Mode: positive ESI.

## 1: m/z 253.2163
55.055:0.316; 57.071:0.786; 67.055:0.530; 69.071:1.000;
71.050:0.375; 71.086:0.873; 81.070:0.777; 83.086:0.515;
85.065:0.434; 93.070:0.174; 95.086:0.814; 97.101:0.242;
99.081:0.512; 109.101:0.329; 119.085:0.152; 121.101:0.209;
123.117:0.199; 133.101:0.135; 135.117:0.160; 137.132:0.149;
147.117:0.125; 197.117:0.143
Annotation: Ion formula C16H29O2+; adduct and structure open. Class: Fatty Acyls. Eluted at 304 s.
Peak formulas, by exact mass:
  137.132 = C10H17+ (loss of C6H12O2)
  135.117 = C10H15+ (loss of C6H14O2)
  133.101 = C10H13+ (loss of C6H16O2)
  123.117 = C9H15+ (loss of C7H14O2)
  121.101 = C9H13+ (loss of C7H16O2)
  119.085 = C9H11+ (loss of C7H18O2)
  109.101 = C8H13+ (loss of C8H16O2)
  99.081 = C6H11O+ (loss of C10H18O)
  97.101 = C7H13+ (loss of C9H16O2)
  95.086 = C7H11+ (loss of C9H18O2)
  93.070 = C7H9+ (loss of C9H20O2)
  85.065 = C5H9O+ (loss of C11H20O)
  83.086 = C6H11+ (loss of C10H18O2)
  81.070 = C6H9+ (loss of C10H20O2)
  71.086 = C5H11+ (loss of C11H18O2)
  71.050 = C4H7O+ (loss of C12H22O)
  69.071 = C5H9+ (loss of C11H20O2)
  67.055 = C5H7+ (loss of C11H22O2)
  57.071 = C4H9+ (loss of C12H20O2)
  55.055 = C4H7+ (loss of C12H22O2)

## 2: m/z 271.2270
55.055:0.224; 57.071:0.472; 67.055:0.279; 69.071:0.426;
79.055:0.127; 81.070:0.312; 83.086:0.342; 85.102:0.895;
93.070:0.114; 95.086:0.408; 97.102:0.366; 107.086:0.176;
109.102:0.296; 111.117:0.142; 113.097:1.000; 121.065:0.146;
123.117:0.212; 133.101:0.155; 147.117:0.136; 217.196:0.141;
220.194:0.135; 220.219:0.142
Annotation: C16H31O3+; most likely C16H30O3 as [M+H]+. No structure assigned. Eluted at 306 s.
Peak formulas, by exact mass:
  217.196 = C16H25+ (loss of 3 H2O)
  147.117 = C11H15+ (loss of C5H16O3)
  133.101 = C10H13+ (loss of C6H18O3)
  123.117 = C9H15+ (loss of C7H16O3)
  121.065 = C8H9O+ (loss of C8H22O2)
  113.097 = C7H13O+ (loss of C9H18O2)
  111.117 = C8H15+ (loss of C8H16O3)
  109.102 = C8H13+ (loss of C8H18O3)
  107.086 = C8H11+ (loss of C8H20O3)
  97.102 = C7H13+ (loss of C9H18O3)
  95.086 = C7H11+ (loss of C9H20O3)
  93.070 = C7H9+ (loss of C9H22O3)
  85.102 = C6H13+ (loss of C10H18O3)
  83.086 = C6H11+ (loss of C10H20O3)
  81.070 = C6H9+ (loss of C10H22O3)
  79.055 = C6H7+ (loss of C10H24O3)
  69.071 = C5H9+
  67.055 = C5H7+
  57.071 = C4H9+
  55.055 = C4H7+
Possible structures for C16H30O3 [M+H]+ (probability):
  10-keto palmitic acid, CCCCCCC(=O)CCCCCCCCC(=O)O: 0.30
  something else: 0.70

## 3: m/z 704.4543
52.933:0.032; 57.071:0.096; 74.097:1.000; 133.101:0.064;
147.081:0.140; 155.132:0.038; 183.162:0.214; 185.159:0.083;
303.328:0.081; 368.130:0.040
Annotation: No annotation. Eluted at 342 s.

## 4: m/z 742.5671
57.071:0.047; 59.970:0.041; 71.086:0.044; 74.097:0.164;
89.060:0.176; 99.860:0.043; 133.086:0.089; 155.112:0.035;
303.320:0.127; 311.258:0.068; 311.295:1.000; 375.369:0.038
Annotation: C38H80NO12+; most likely C38H76O12 as [M+NH4]+. No structure assigned. Eluted at 349 s.
Peak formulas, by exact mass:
  311.295 = C20H39O2+
  133.086 = C6H13O3+
  89.060 = C4H9O2+
  71.086 = C5H11+
  57.071 = C4H9+
Possible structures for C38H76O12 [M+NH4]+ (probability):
  CCCCCCCCCCCCCCCCCC(=O)OCCOCCOCCOCCOCCOCCOCCOCCOCCOCCO: 0.51
  something else: 0.49

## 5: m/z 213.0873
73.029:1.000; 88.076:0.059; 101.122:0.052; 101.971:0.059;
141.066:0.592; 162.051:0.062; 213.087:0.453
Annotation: Ion formula C9H13N2O4+; adduct and structure open. Eluted at 380 s.
Peak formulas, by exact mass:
  213.087 = C9H13N2O4+ (precursor)
  141.066 = C6H9N2O2+ (loss of C3H4O2)
  88.076 = C4H10NO+ (loss of C5H3NO3)
  73.029 = C3H5O2+ (loss of C6H8N2O2)

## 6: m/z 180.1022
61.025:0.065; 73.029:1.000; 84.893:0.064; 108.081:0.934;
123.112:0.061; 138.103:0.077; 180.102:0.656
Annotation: Ion formula C10H14NO2+; adduct and structure open. Eluted at 383 s.
Peak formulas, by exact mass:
  180.102 = C10H14NO2+ (precursor)
  108.081 = C7H10N+ (loss of C3H4O2)
  73.029 = C3H5O2+ (loss of C7H9N)
Possible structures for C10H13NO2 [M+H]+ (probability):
  3-hydroxy-N-(4-methylphenyl)propanamide, Cc1ccc(NC(=O)CCO)cc1: 0.10
  5-(3-hydroxypropionyl)-2,3-dihydro-1H-pyrrolizine, O=C(CCO)c1ccc2n1CCC2: 0.03
  something else: 0.87

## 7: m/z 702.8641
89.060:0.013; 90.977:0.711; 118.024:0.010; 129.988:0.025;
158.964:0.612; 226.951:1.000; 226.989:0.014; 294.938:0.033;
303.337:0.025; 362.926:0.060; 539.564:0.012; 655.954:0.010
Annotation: Unknown. Eluted at 441 s.

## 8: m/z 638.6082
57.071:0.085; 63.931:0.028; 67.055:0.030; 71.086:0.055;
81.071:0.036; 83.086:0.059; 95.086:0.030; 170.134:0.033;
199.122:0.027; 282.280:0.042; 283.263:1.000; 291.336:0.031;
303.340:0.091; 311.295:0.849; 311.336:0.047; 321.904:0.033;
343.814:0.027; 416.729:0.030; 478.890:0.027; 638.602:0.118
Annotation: Ion formula C40H80NO4+; adduct and structure open. Eluted at 443 s.
Peak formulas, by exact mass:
  311.295 = C20H39O2+
  283.263 = C18H35O2+
  282.280 = C18H36NO+
  83.086 = C6H11+
  71.086 = C5H11+
  57.071 = C4H9+

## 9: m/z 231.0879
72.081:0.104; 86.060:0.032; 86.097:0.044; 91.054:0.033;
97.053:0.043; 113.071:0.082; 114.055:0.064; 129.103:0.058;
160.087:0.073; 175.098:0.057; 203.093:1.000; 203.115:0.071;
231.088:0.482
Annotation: Ion formula C11H11N4O2+; adduct and structure open. Eluted at 535 s.
Peak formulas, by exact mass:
  231.088 = C11H11N4O2+ (precursor)
  203.093 = C10H11N4O+ (loss of CO)
  175.098 = C9H11N4+ (loss of C2O2)
  160.087 = C9H10N3+ (loss of C2HNO2)
  114.055 = C5H8NO2+ (loss of C6H3N3)

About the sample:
Sample origin: Bacillus subtilis
Treatment: sulfadimethoxine
Dataset: ChemProp2-Xenobiotic Metabolism
